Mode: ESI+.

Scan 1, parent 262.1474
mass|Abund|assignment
159.0841|100|C8H15OS+ (loss of C4H9NO2)
136.0429|30|C4H10NO2S+ (loss of C8H14O)
127.1119|20|C8H15O+ (loss of C4H9NO2S)
109.1014|8|C8H13+ (loss of C4H11NO3S)
262.1465|7|C12H24NO3S+ precursor
185.0812|6|
119.0163|6|C4H7O2S+ (loss of C8H17NO)
202.0864|4|
244.0968|4|
89.0058|4|
231.0868|3|
230.0816|3|
97.1013|2|
125.0599|2|
76.0219|2|
188.0704|2|
83.0857|2|
131.0893|2|
ID: Ion C12H24NO3S+; neutral C12H23NO3S, RDBE 2; structure open. Retention time: 343 s.

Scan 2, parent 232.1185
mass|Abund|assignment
97.0649|100|C6H9O+ (loss of C4H9NO4)
125.0599|79|C7H9O2+ (loss of C3H9NO3)
115.0391|67|C5H7O3+ (loss of C5H11NO2)
215.0939|8|
103.0391|7|C4H7O3+ (loss of C6H11NO2)
83.0494|6|C5H7O+ (loss of C5H11NO4)
93.0336|4|C6H5O+ (loss of C4H13NO4)
87.0442|4|C4H7O2+ (loss of C6H11NO3)
155.0706|4|
90.0551|3|
95.0492|2|
111.0443|2|
123.0443|2|
ID: Likely formula C10H14O5 ([M+NH4]+, ion C10H18NO5+). (p = 0.97). Retention time: 343 s.

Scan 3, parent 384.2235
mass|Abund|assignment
117.0547|100|C5H9O3+
101.0599|60|C5H9O2+
161.0811|13|C7H13O4+
89.0599|4|
249.1335|4|
129.0912|4|
133.0862|2|
ID: Likely formula C16H30O9 ([M+NH4]+, ion C16H34NO9+). (p = 0.94). Retention time: 348 s.
Chance of each structure for C16H30O9 [M+NH4]+: 10% CCOC(=O)CCOCCOCCOCCOCCOCC(=O)OC; 5% COC(=O)COCCOCCOCCOCCOCCOCC(C)=O (in silico); 85% something else

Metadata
Source given for the study: environmental samples
Instrument: Q Exactive
Study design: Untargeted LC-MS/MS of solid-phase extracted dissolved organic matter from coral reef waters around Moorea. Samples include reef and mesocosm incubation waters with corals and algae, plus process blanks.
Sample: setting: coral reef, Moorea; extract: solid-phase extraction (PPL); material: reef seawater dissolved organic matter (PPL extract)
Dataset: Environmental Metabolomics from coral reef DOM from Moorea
Tags: DOM, Coral Reef, Moorea, Diossolved Organic Matter, Environmental Metabolomics
